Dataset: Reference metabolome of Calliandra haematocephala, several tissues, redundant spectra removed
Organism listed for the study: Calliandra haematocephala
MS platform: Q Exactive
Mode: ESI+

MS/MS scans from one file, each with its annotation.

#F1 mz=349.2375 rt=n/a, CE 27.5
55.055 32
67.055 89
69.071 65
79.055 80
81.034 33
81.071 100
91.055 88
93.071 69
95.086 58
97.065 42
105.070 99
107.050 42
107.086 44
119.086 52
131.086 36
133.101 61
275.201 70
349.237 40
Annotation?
Composition C21H33O4+; not identified further.
Peak assignments: 55.055: C4H7+; 67.055: C5H7+; 69.071: C5H9+; 79.055: C6H7+; 81.034: C5H5O+; 81.071: C6H9+; 91.055: C7H7+; 93.071: C7H9+; 95.086: C7H11+; 97.065: C6H9O+; 105.070: C8H9+; 107.050: C7H7O+; 107.086: C8H11+; 119.086: C9H11+; 131.086: C10H11+; 133.101: C10H13+; 275.201: C18H27O2+ (loss of C3H6O2); 349.237: C21H33O4+ precursor
Structure candidates for C21H34O5 [M+H-H2O]+, most likely first: CCC=CCC1C(=O)C=CC1CCCCCCCC(=O)OCC(O)CO, p=0.38; something else, p=0.62

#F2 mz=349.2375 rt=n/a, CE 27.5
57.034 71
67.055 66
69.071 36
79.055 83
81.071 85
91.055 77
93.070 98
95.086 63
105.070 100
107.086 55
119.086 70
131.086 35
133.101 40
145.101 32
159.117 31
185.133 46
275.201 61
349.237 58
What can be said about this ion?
Composition C21H33O4+; not identified further.
Peak assignments: 57.034: C3H5O+; 67.055: C5H7+; 69.071: C5H9+; 79.055: C6H7+; 81.071: C6H9+; 91.055: C7H7+; 93.070: C7H9+; 95.086: C7H11+; 105.070: C8H9+; 107.086: C8H11+; 119.086: C9H11+; 131.086: C10H11+; 133.101: C10H13+; 145.101: C11H13+; 159.117: C12H15+; 185.133: C14H17+; 275.201: C18H27O2+ (loss of C3H6O2); 349.237: C21H33O4+ precursor
Structure candidates for C21H34O5 [M+H-H2O]+, most likely first: CCC=CCC1C(=O)C=CC1CCCCCCCC(=O)OCC(O)CO, p=0.38; something else, p=0.62

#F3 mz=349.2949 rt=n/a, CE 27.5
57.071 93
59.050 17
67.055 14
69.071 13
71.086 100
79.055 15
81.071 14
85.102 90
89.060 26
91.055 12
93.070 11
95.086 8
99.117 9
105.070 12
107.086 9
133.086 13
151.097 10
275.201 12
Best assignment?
Ion C19H41O5+, likely [M+H]+ of C19H40O5; structure open. Likely class: Organooxygen compounds.
Peak assignments: 57.071: C4H9+; 59.050: C3H7O+; 67.055: C5H7+; 69.071: C5H9+; 71.086: C5H11+; 79.055: C6H7+; 81.071: C6H9+; 85.102: C6H13+; 91.055: C7H7+; 93.070: C7H9+; 95.086: C7H11+; 99.117: C7H15+; 105.070: C8H9+; 107.086: C8H11+; 151.097: C6H15O4+
Structure candidates for C19H40O5 [M+H]+, most likely first: 2-[2-[2-(2-undecoxyethoxy)ethoxy]ethoxy]ethanol, CCCCCCCCCCCOCCOCCOCCOCCO, p=0.06; CCCCCCCCCCOCC(C)OCCOCCOCCO (in silico), p=0.04; something else, p=0.90

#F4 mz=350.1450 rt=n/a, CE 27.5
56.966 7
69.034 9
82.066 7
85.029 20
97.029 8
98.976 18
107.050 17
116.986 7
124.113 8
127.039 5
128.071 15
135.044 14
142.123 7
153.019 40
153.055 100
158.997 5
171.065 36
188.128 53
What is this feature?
Composition C14H24NO9+; not identified further.
Peak assignments: 69.034: C4H5O+; 85.029: C4H5O2+; 97.029: C5H5O2+; 107.050: C7H7O+; 127.039: C6H7O3+; 135.044: C8H7O2+; 153.019: C7H5O4+; 153.055: C8H9O3+; 171.065: C8H11O4+; 188.128: C9H18NO3+

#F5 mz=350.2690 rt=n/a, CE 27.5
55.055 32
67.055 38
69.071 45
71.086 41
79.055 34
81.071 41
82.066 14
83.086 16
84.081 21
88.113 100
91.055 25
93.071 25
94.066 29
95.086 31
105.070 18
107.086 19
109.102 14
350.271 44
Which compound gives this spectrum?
Composition C21H36NO3+; not identified further.
Peak assignments: 55.055: C4H7+; 67.055: C5H7+; 69.071: C5H9+; 71.086: C5H11+; 79.055: C6H7+; 81.071: C6H9+; 82.066: C5H8N+; 83.086: C6H11+; 84.081: C5H10N+; 88.113: C5H14N+; 91.055: C7H7+; 93.071: C7H9+; 94.066: C6H8N+; 95.086: C7H11+; 105.070: C8H9+; 107.086: C8H11+; 109.102: C8H13+; 350.271: C21H36NO3+ precursor

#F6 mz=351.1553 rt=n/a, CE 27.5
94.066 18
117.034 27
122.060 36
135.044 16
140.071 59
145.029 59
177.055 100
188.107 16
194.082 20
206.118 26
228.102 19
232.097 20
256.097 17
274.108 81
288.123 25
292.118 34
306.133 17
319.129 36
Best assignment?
Composition C17H23N2O6+; not identified further.
Peak assignments: 94.066: C6H8N+; 117.034: C8H5O+; 122.060: C7H8NO+; 135.044: C8H7O2+; 140.071: C7H10NO2+; 145.029: C9H5O2+; 177.055: C10H9O3+; 188.107: C12H14NO+; 194.082: C10H12NO3+; 206.118: C12H16NO2+; 228.102: C14H14NO2+; 232.097: C13H14NO3+; 256.097: C15H14NO3+ (loss of C2H9NO3); 274.108: C15H16NO4+ (loss of C2H7NO2); 288.123: C16H18NO4+ (loss of CH5NO2); 292.118: C15H18NO5+ (loss of C2H5NO); 306.133: C16H20NO5+ (loss of CH3NO); 319.129: C16H19N2O5+ (loss of CH4O)

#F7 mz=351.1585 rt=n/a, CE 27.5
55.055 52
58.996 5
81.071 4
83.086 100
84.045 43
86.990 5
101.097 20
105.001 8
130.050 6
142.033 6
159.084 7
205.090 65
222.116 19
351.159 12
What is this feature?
Ion C14H27N2O6S+, likely [M+H]+ of C14H26N2O6S; structure open. Likely class: Carboxylic acids and derivatives.
Peak assignments: 55.055: C4H7+; 58.996: C2H3S+; 81.071: C6H9+; 83.086: C6H11+; 84.045: C4H6NO+; 86.990: C3H3OS+; 101.097: C6H13O+; 105.001: C3H5O2S+; 130.050: C5H8NO3+; 142.033: C6H8NOS+; 159.084: C8H15OS+; 205.090: C9H17O3S+; 222.116: C9H20NO3S+; 351.159: C14H27N2O6S+ precursor

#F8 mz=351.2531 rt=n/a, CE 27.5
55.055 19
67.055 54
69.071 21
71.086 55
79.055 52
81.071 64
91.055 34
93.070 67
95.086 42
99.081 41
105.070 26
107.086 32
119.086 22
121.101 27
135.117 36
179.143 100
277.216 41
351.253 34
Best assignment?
Composition C21H35O4+; not identified further.
Peak assignments: 55.055: C4H7+; 67.055: C5H7+; 69.071: C5H9+; 71.086: C5H11+; 79.055: C6H7+; 81.071: C6H9+; 91.055: C7H7+; 93.070: C7H9+; 95.086: C7H11+; 99.081: C6H11O+; 105.070: C8H9+; 107.086: C8H11+; 119.086: C9H11+; 121.101: C9H13+; 135.117: C10H15+; 179.143: C12H19O+; 277.216: C18H29O2+ (loss of C3H6O2); 351.253: C21H35O4+ precursor
